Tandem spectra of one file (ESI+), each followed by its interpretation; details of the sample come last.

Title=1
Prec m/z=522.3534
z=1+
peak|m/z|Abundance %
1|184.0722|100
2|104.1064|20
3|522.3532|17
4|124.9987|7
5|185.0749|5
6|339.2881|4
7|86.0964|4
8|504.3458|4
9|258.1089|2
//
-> [M+H]+ of LPC 18:1, C26H52NO7P (rule-based lipid annotation). The chain is known only by its carbons and double bonds. Retention 6.3 min.
Annotated peaks: 522.3532 = C26H53NO7P+ (precursor) | 339.2881 = C21H39O3+ | 184.0722 = C5H15NO4P+ | 124.9987 = C2H6O4P+ | 104.1064 = C5H14NO+

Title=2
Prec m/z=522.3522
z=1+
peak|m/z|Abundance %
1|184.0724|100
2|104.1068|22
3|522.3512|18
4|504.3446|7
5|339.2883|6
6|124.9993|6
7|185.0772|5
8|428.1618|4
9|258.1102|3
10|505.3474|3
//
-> LPC 18:1, C26H52NO7P, [M+H]+; lysophosphatidylcholine by its class-specific fragments. Retention 6.4 min.
Annotated peaks: 522.3512 = C26H53NO7P+ (precursor) | 339.2883 = C21H39O3+ | 184.0724 = C5H15NO4P+ | 124.9993 = C2H6O4P+ | 104.1068 = C5H14NO+

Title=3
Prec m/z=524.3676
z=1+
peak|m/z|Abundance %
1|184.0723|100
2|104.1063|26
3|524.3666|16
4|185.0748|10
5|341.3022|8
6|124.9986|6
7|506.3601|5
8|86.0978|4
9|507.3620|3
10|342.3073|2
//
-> Lipid: LPC 18:0 (C26H54NO7P, [M+H]+). Retention 6.7 min.
Annotated peaks: 524.3666 = C26H55NO7P+ (precursor) | 506.3601 = C26H53NO6P+ loss of H2O | 341.3022 = C21H41O3+ | 184.0723 = C5H15NO4P+ | 124.9986 = C2H6O4P+ | 104.1063 = C5H14NO+

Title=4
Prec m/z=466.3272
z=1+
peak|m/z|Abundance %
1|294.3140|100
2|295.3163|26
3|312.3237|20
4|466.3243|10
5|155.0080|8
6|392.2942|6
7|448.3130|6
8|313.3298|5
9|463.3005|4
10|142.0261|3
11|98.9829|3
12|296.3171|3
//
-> Likely formula C23H48NO6P ([M+H]+, ion C23H49NO6P+). (p = 0.98). Retention 6.8 min.
Chance of each structure for C23H48NO6P [M+H]+: 9% CCCCCCCCC=CCCCCCCCCNCCOP(=O)(O)OCC(O)CO (in silico) | 91% not listed
Annotated peaks: 466.3243 = C23H49NO6P+ (precursor) | 312.3237 = C20H42NO+ | 294.3140 = C20H40N+

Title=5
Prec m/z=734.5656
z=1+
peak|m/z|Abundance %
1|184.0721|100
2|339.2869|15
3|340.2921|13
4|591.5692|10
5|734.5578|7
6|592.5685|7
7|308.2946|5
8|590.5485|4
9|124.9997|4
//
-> Level 3: PC 32:0 | C40H80NO8P | [M+H]+. Sum composition; the individual chains are not resolved. Retention 8.3 min.
Annotated peaks: 734.5578 = C40H81NO8P+ (precursor) | 591.5692 = C39H75O3+ | 339.2869 = C21H39O3+ | 184.0721 = C5H15NO4P+

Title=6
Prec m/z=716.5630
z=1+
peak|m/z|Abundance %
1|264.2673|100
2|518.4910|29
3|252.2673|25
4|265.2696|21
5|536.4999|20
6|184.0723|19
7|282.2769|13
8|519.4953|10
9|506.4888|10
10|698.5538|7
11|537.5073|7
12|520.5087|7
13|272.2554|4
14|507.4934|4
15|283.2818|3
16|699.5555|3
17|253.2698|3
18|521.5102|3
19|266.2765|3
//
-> Level 3: C40H77NO9 | [M+H]+ | HexCer 34:1;O3 or isomer. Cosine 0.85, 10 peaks. Retention 8.7 min.
Annotated peaks: 536.4999 = C34H66NO3+ | 518.4910 = C34H64NO2+ | 506.4888 = C33H64NO2+ | 282.2769 = C18H36NO+ | 264.2673 = C18H34N+ | 252.2673 = C17H34N+ | 184.0723 = C9H12O4+•

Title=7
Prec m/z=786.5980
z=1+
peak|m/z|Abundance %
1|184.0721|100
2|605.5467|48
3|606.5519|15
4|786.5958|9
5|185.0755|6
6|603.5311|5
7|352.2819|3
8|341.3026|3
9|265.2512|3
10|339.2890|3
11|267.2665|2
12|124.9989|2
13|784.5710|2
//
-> Lipid: PC 36:2 (C44H84NO8P, [M+H]+). Sum composition; the individual chains are not resolved. Retention 8.7 min.
Annotated peaks: 786.5958 = C44H85NO8P+ (precursor) | 605.5467 = C39H73O4+ | 603.5311 = C39H71O4+ | 184.0721 = C5H15NO4P+

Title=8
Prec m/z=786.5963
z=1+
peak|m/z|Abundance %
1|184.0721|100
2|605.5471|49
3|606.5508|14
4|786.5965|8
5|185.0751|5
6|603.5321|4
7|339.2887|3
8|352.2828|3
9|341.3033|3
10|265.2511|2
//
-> Lipid: PC 36:2 (C44H84NO8P, [M+H]+). Sum composition; the individual chains are not resolved. Retention 8.7 min.
Annotated peaks: 786.5965 = C44H85NO8P+ (precursor) | 605.5471 = C39H73O4+ | 184.0721 = C5H15NO4P+

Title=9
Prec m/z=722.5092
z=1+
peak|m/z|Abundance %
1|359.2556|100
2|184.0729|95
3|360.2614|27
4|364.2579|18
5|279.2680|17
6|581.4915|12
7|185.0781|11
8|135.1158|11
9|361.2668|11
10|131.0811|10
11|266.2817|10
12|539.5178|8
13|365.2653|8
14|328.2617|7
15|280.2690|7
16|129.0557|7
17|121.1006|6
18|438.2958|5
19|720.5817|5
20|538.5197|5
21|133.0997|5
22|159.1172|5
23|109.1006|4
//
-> Composition C41H73NO7P+; not identified further. (p = 1.00). Retention 8.9 min.
Annotated peaks: 581.4915 = C39H65O3+ | 539.5178 = C38H67O+ | 438.2958 = C21H45NO6P+ | 365.2653 = C22H37O4+ | 364.2579 = C18H39NO4P+ | 359.2556 = C23H35O3+ | 328.2617 = C22H34NO+ | 279.2680 = C19H35O+ | 266.2817 = C18H36N+ | 184.0729 = C5H15NO4P+ | 135.1158 = C10H15+ | 133.0997 = C10H13+ | 121.1006 = C9H13+ | 109.1006 = C8H13+

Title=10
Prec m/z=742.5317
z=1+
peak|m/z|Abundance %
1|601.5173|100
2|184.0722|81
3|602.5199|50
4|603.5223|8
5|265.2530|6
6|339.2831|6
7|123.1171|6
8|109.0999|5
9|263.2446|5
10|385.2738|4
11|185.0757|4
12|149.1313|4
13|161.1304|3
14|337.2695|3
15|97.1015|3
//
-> Composition C41H77NO8P+; not identified further. (p = 0.99). Retention 9.1 min.
Annotated peaks: 601.5173 = C39H69O4+ | 184.0722 = C5H15NO4P+ | 123.1171 = C9H15+ | 109.0999 = C8H13+

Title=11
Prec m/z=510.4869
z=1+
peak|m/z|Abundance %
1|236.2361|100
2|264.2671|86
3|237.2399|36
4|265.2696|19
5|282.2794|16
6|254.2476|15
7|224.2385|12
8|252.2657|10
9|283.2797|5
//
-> Cer 32:1;O2, C32H63NO3, [M+H]+; ceramide by its class-specific fragments. Only the total of carbons and double bonds is known. Retention 9.2 min.
Annotated peaks: 264.2671 = C18H34N+ | 254.2476 = C16H32NO+ | 236.2361 = C16H30N+

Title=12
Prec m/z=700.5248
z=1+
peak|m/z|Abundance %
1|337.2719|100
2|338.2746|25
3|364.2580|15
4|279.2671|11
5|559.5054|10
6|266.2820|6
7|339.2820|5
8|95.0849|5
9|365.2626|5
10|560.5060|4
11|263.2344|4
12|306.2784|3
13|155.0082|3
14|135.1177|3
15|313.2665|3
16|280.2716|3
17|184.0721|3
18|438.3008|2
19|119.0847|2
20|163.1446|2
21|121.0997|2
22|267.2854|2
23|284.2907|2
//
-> Likely formula C39H74NO7P ([M+H]+, ion C39H75NO7P+). (p = 0.99). Retention 9.2 min.
Annotated peaks: 559.5054 = C37H67O3+ | 364.2580 = C18H39NO4P+ | 337.2719 = C21H37O3+ | 279.2671 = C19H35O+ | 266.2820 = C18H36N+ | 95.0849 = C7H11+

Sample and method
Organism: Homo sapiens
MS platform: impact
Clinical group: inflammatory bowel disease
Material: intestinal biopsy
